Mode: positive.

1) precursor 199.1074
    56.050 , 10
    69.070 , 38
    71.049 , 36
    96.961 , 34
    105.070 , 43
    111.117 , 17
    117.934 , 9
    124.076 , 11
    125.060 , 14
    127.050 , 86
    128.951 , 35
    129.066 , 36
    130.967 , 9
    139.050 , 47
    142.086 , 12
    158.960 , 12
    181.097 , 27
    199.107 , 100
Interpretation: C9H15N2O3+; most likely C9H14N2O3 as [M+H]+. No structure assigned. RT = 2.9 min.
Fragment ions: 199.107: C9H15N2O3+ precursor; 181.097: C9H13N2O2+; 142.086: C7H12NO2+; 139.050: C6H7N2O2+; 129.066: C5H9N2O2+; 127.050: C5H7N2O2+; 125.060: C7H9O2+; 124.076: C7H10NO+; 111.117: C8H15+; 105.070: C8H9+; 71.049: C4H7O+; 69.070: C5H9+; 56.050: C3H6N+

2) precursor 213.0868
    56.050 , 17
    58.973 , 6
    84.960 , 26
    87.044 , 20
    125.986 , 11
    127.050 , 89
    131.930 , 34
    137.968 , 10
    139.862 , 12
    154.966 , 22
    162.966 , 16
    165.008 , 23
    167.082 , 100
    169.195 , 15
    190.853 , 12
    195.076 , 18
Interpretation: Ion formula C9H13N2O4+; adduct and structure open. RT = 2.9 min.
Fragment ions: 195.076: C9H11N2O3+; 167.082: C8H11N2O2+; 127.050: C5H7N2O2+; 87.044: C4H7O2+; 56.050: C3H6N+

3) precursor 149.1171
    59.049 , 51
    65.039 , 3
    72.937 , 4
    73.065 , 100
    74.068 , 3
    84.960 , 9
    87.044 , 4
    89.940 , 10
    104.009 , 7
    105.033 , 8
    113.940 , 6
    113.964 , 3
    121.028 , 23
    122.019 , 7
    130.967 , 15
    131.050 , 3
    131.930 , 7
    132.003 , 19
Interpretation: C7H17O3+; most likely C7H16O3 as [M+H]+. No structure assigned. Likely class: Organooxygen compounds. RT = 3.0 min.
Fragment ions: 73.065: C4H9O+; 59.049: C3H7O+

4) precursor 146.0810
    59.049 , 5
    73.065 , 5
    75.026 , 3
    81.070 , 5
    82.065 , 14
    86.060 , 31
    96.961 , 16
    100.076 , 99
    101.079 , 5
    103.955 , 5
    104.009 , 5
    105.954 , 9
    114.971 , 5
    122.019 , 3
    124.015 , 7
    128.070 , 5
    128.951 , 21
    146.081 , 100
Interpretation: C6H12NO3+; most likely C6H11NO3 as [M+H]+. No structure assigned. Likely class: Carboxylic acids and derivatives. RT = 3.0 min.
Fragment ions: 146.081: C6H12NO3+ precursor; 128.070: C6H10NO2+; 100.076: C5H10NO+; 86.060: C4H8NO+; 82.065: C5H8N+; 73.065: C4H9O+; 59.049: C3H7O+

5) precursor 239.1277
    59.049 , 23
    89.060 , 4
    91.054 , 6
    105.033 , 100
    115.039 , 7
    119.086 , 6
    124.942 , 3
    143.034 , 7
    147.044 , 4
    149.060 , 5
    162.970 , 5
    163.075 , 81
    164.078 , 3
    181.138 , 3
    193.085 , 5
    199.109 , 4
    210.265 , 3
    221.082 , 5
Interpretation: C13H19O4+; most likely C13H18O4 as [M+H]+. No structure assigned. RT = 3.0 min.
Fragment ions: 193.085: C11H13O3+; 163.075: C10H11O2+; 149.060: C9H9O2+; 143.034: C6H7O4+; 119.086: C9H11+; 115.039: C5H7O3+; 105.033: C7H5O+; 91.054: C7H7+; 59.049: C3H7O+
Ranked candidates for C13H18O4 [M+H]+: 2-[2-(2-methoxyethoxy)ethoxy]-1-phenylethanone, COCCOCCOCC(=O)c1ccccc1: 14%; 1-(2-hydroxypropoxy)propan-2-yl benzoate, CC(O)COCC(C)OC(=O)c1ccccc1: 9%; none of these: 77%

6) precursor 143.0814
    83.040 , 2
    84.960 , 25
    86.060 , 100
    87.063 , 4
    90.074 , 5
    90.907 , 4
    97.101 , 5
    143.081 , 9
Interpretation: Ion formula C6H11N2O2+; adduct and structure open. RT = 3.1 min.
Fragment ions: 143.081: C6H11N2O2+ precursor; 86.060: C4H8NO+
Ranked candidates: N-methyl-2-oxopyrrolidine-1-carboxamide, CNC(=O)N1CCCC1=O as [M+H]+: 11%; 1-(2-aminoacetyl)pyrrolidin-2-one, NCC(=O)N1CCCC1=O as [M+H]+: 7%; glycyl-4-aminobutyric Acid, NCC(=O)NCCCC(=O)O as [M+H-H2O]+: 3%; none of these: 79%

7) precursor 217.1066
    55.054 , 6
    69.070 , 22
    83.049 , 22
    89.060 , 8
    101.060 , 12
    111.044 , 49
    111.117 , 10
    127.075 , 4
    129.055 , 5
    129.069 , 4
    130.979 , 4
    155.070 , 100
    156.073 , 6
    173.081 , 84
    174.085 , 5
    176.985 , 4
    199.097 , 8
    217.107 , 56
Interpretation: Ion formula C10H17O5+; adduct and structure open. RT = 3.1 min.
Fragment ions: 217.107: C10H17O5+ precursor; 199.097: C10H15O4+; 173.081: C8H13O4+; 155.070: C8H11O3+; 129.055: C6H9O3+; 111.117: C8H15+; 111.044: C6H7O2+; 101.060: C5H9O2+; 89.060: C4H9O2+; 83.049: C5H7O+; 69.070: C5H9+; 55.054: C4H7+

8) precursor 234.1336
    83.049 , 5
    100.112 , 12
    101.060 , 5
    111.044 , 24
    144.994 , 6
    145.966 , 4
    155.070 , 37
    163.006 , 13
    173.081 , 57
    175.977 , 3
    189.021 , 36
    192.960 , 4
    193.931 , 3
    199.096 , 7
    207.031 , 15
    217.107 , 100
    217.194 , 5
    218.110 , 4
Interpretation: Ion formula C10H20NO5+; adduct and structure open. RT = 3.1 min.
Fragment ions: 217.107: C10H17O5+; 199.096: C10H15O4+; 173.081: C8H13O4+; 155.070: C8H11O3+; 111.044: C6H7O2+; 101.060: C5H9O2+; 83.049: C5H7O+

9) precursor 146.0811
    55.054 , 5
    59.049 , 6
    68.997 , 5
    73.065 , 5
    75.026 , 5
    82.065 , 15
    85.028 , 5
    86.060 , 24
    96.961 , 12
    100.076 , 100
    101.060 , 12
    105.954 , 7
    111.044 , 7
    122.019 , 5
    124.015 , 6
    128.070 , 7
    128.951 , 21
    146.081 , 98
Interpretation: C6H12NO3+; most likely C6H11NO3 as [M+H]+. No structure assigned. RT = 3.2 min.
Fragment ions: 146.081: C6H12NO3+ precursor; 128.070: C6H10NO2+; 111.044: C6H7O2+; 101.060: C5H9O2+; 100.076: C5H10NO+; 86.060: C4H8NO+; 85.028: C4H5O2+; 82.065: C5H8N+; 73.065: C4H9O+; 68.997: C3HO2+; 59.049: C3H7O+; 55.054: C4H7+
Ranked candidates for C6H11NO3 [M+H]+: CN1CC(O)CC1C(=O)O: 6%; O=C(O)C1CCC(O)CN1: 6%; none of these: 88%

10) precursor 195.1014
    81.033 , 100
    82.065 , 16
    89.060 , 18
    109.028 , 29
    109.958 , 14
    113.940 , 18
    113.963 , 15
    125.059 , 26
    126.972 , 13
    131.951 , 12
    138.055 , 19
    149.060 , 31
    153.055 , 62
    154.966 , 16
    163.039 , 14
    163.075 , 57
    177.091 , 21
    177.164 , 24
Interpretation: C11H15O3+; most likely C11H14O3 as [M+H]+. No structure assigned. RT = 3.2 min.
Fragment ions: 177.091: C11H13O2+; 163.075: C10H11O2+; 153.055: C8H9O3+; 149.060: C9H9O2+; 125.059: C7H9O2+; 109.028: C6H5O2+; 81.033: C5H5O+

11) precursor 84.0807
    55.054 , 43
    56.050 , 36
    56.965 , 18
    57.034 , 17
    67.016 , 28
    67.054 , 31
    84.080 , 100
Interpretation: Ion formula C5H10N+; adduct and structure open. RT = 3.2 min.
Fragment ions: 84.080: C5H10N+ precursor; 67.054: C5H7+; 56.050: C3H6N+; 55.054: C4H7+

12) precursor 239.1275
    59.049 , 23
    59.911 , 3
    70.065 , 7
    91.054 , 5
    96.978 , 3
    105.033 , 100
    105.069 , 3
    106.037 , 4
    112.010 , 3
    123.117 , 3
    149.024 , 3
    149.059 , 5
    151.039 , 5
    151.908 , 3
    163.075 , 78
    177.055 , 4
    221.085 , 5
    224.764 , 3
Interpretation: C13H19O4+; most likely C13H18O4 as [M+H]+. No structure assigned. RT = 3.2 min.
Fragment ions: 177.055: C10H9O3+; 163.075: C10H11O2+; 151.039: C8H7O3+; 149.059: C9H9O2+; 105.033: C7H5O+; 91.054: C7H7+; 59.049: C3H7O+
Ranked candidates for C13H18O4 [M+H]+: 2-[2-(2-methoxyethoxy)ethoxy]-1-phenylethanone, COCCOCCOCC(=O)c1ccccc1: 14%; 1-(2-hydroxypropoxy)propan-2-yl benzoate, CC(O)COCC(C)OC(=O)c1ccccc1: 9%; none of these: 77%

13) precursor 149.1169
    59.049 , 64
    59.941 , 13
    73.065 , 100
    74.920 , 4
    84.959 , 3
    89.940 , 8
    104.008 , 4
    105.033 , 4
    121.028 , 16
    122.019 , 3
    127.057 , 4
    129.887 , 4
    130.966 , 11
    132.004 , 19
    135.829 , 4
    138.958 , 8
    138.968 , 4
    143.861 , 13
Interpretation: C7H17O3+; most likely C7H16O3 as [M+H]+. No structure assigned. Likely class: Organooxygen compounds. RT = 3.3 min.
Fragment ions: 73.065: C4H9O+; 59.049: C3H7O+

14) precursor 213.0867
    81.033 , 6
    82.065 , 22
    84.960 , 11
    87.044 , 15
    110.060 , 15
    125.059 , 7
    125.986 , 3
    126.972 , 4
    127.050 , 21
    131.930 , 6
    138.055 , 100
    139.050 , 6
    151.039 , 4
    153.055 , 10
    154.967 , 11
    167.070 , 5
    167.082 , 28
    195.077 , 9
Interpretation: C9H13N2O4+; most likely C9H12N2O4 as [M+H]+. No structure assigned. RT = 3.3 min.
Fragment ions: 195.077: C9H11N2O3+; 167.082: C8H11N2O2+; 153.055: C8H9O3+; 151.039: C8H7O3+; 139.050: C6H7N2O2+; 138.055: C7H8NO2+; 127.050: C5H7N2O2+; 125.059: C7H9O2+; 110.060: C6H8NO+; 87.044: C4H7O2+; 82.065: C5H8N+; 81.033: C5H5O+

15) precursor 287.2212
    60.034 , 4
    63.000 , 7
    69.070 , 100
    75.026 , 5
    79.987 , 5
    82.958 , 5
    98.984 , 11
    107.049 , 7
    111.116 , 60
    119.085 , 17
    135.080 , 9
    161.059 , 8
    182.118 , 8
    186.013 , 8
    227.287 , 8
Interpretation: 2,2,4-Trimethyl-1,3-pentadienol diisobutyrate, CC(C)C(=O)OCC(C)(C)C(OC(=O)C(C)C)C(C)C; C16H30O4, [M+H]+. No standard was run. Likely class: Carboxylic acids and derivatives. RT = 3.3 min.
Fragment ions: 135.080: C9H11O+; 119.085: C9H11+; 111.116: C8H15+; 107.049: C7H7O+; 69.070: C5H9+
Ranked candidates for C16H30O4 [M+H]+: 2,2,4-Trimethyl-1,3-pentadienol diisobutyrate, CC(C)C(=O)OCC(C)(C)C(OC(=O)C(C)C)C(C)C: 93%; none of these: 7%

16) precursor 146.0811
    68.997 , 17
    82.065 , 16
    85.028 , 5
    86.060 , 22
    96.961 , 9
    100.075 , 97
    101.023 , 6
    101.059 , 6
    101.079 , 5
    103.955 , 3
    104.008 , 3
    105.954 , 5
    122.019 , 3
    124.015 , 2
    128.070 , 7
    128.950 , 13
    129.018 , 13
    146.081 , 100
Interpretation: C6H12NO3+; most likely C6H11NO3 as [M+H]+. No structure assigned. Likely class: Carboxylic acids and derivatives. RT = 3.3 min.
Fragment ions: 146.081: C6H12NO3+ precursor; 128.070: C6H10NO2+; 101.059: C5H9O2+; 101.023: C4H5O3+; 100.075: C5H10NO+; 86.060: C4H8NO+; 85.028: C4H5O2+; 82.065: C5H8N+; 68.997: C3HO2+
Ranked candidates for C6H11NO3 [M+H]+: CN1CC(O)CC1C(=O)O: 6%; O=C(O)C1CCC(O)CN1: 6%; none of these: 88%

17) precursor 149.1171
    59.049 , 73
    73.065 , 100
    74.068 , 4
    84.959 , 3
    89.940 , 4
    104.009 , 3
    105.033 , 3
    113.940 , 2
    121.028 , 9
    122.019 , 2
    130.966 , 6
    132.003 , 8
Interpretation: C7H17O3+; most likely C7H16O3 as [M+H]+. No structure assigned. Likely class: Organooxygen compounds. RT = 3.4 min.
Fragment ions: 73.065: C4H9O+; 59.049: C3H7O+

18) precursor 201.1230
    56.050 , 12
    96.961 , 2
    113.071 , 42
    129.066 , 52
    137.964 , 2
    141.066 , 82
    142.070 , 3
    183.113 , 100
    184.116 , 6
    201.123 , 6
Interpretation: C9H17N2O3+; most likely C9H16N2O3 as [M+H]+. No structure assigned. RT = 3.5 min.
Fragment ions: 201.123: C9H17N2O3+ precursor; 183.113: C9H15N2O2+; 141.066: C6H9N2O2+; 129.066: C5H9N2O2+; 113.071: C5H9N2O+; 56.050: C3H6N+

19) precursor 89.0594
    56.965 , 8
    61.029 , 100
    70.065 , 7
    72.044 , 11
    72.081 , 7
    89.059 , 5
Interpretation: Ion formula C4H9O2+; adduct and structure open. Possibly formed in the source. RT = 3.6 min.
Fragment ions: 89.059: C4H9O2+ precursor; 61.029: C2H5O2+

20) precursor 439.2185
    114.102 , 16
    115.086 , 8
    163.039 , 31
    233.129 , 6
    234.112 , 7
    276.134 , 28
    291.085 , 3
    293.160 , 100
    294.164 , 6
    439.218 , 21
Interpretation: C20H31N4O7+; most likely C20H30N4O7 as [M+H]+. No structure assigned. Likely class: Cinnamic acids and derivatives. RT = 3.6 min.
Fragment ions: 439.218: C20H31N4O7+ precursor; 293.160: C14H21N4O3+; 276.134: C14H18N3O3+; 234.112: C13H16NO3+; 233.129: C13H17N2O2+; 163.039: C9H7O3+; 115.086: C5H11N2O+; 114.102: C5H12N3+

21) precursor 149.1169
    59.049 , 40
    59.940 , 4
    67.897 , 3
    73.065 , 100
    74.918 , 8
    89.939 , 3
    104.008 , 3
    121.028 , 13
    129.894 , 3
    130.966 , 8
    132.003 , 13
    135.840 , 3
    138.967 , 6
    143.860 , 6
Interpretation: C7H17O3+; most likely C7H16O3 as [M+H]+. No structure assigned. Likely class: Organooxygen compounds. RT = 3.6 min.
Fragment ions: 73.065: C4H9O+; 59.049: C3H7O+

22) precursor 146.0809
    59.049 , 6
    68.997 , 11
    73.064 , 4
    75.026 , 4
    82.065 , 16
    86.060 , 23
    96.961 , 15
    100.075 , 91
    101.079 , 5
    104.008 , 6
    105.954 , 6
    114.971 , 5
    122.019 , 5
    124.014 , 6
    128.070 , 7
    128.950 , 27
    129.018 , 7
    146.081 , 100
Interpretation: C6H12NO3+; most likely C6H11NO3 as [M+H]+. No structure assigned. RT = 3.6 min.
Fragment ions: 146.081: C6H12NO3+ precursor; 128.070: C6H10NO2+; 100.075: C5H10NO+; 86.060: C4H8NO+; 82.065: C5H8N+; 73.064: C4H9O+; 68.997: C3HO2+; 59.049: C3H7O+
Ranked candidates for C6H11NO3 [M+H]+: CN1CC(O)CC1C(=O)O: 6%; O=C(O)C1CCC(O)CN1: 6%; none of these: 88%

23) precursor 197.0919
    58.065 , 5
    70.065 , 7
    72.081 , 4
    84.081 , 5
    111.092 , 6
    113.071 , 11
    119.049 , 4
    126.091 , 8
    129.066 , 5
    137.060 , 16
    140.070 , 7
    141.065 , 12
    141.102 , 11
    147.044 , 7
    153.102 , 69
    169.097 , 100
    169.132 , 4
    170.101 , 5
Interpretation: Ion formula C9H13N2O3+; adduct and structure open. RT = 3.8 min.
Fragment ions: 169.097: C8H13N2O2+; 153.102: C8H13N2O+; 141.102: C7H13N2O+; 141.065: C6H9N2O2+; 140.070: C7H10NO2+; 137.060: C8H9O2+; 129.066: C5H9N2O2+; 126.091: C7H12NO+; 113.071: C5H9N2O+; 111.092: C6H11N2+; 84.081: C5H10N+; 72.081: C4H10N+; 70.065: C4H8N+; 58.065: C3H8N+

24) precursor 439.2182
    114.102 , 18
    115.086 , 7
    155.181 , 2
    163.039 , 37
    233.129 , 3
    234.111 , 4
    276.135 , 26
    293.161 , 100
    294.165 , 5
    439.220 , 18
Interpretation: C20H31N4O7+; most likely C20H30N4O7 as [M+H]+. No structure assigned. RT = 3.8 min.
Fragment ions: 439.220: C20H31N4O7+ precursor; 293.161: C14H21N4O3+; 163.039: C9H7O3+; 115.086: C5H11N2O+; 114.102: C5H12N3+

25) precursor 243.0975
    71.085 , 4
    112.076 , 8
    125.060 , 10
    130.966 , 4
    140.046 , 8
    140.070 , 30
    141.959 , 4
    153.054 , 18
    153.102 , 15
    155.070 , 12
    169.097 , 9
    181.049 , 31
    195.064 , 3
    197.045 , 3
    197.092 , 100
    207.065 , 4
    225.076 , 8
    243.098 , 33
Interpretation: C10H15N2O5+; most likely C10H14N2O5 as [M+H]+. No structure assigned. RT = 3.8 min.
Fragment ions: 243.098: C10H15N2O5+ precursor; 197.092: C9H13N2O3+; 181.049: C9H9O4+; 169.097: C8H13N2O2+; 155.070: C8H11O3+; 153.102: C8H13N2O+; 153.054: C8H9O3+; 140.070: C7H10NO2+; 125.060: C7H9O2+; 112.076: C6H10NO+

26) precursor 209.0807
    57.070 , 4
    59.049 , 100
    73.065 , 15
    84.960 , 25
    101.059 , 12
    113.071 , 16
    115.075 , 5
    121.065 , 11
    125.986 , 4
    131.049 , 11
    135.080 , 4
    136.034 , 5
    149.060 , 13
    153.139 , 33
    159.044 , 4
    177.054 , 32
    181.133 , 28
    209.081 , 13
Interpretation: Ion formula C11H13O4+; adduct and structure open. RT = 3.8 min.
Fragment ions: 209.081: C11H13O4+ precursor; 177.054: C10H9O3+; 149.060: C9H9O2+; 135.080: C9H11O+; 131.049: C9H7O+; 121.065: C8H9O+; 101.059: C5H9O2+; 73.065: C4H9O+; 59.049: C3H7O+; 57.070: C4H9+

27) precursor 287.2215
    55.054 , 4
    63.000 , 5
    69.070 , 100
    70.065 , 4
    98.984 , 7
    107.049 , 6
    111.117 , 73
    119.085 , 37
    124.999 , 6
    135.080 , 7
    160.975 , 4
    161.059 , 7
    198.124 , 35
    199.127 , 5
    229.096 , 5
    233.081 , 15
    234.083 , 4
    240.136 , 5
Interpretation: 2,2,4-Trimethyl-1,3-pentadienol diisobutyrate, CC(C)C(=O)OCC(C)(C)C(OC(=O)C(C)C)C(C)C; C16H30O4, [M+H]+. No standard was run. Likely class: Carboxylic acids and derivatives. RT = 3.8 min.
Fragment ions: 135.080: C9H11O+; 119.085: C9H11+; 111.117: C8H15+; 107.049: C7H7O+; 69.070: C5H9+; 55.054: C4H7+
Ranked candidates for C16H30O4 [M+H]+: 2,2,4-Trimethyl-1,3-pentadienol diisobutyrate, CC(C)C(=O)OCC(C)(C)C(OC(=O)C(C)C)C(C)C: 91%; none of these: 9%

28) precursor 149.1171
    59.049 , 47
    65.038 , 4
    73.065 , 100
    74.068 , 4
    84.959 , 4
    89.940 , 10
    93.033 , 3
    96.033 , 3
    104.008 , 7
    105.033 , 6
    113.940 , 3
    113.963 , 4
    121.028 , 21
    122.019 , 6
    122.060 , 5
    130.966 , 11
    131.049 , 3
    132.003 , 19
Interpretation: C7H17O3+; most likely C7H16O3 as [M+H]+. No structure assigned. Likely class: Organooxygen compounds. RT = 3.8 min.
Fragment ions: 73.065: C4H9O+; 59.049: C3H7O+

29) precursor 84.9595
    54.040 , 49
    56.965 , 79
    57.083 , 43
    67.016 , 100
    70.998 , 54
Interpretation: No confident match or formula. RT = 3.8 min

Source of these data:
Organisms in the study include: Aspergillaceae sp., Meruliaceae sp.
Instrument: Q Exactive Plus
Study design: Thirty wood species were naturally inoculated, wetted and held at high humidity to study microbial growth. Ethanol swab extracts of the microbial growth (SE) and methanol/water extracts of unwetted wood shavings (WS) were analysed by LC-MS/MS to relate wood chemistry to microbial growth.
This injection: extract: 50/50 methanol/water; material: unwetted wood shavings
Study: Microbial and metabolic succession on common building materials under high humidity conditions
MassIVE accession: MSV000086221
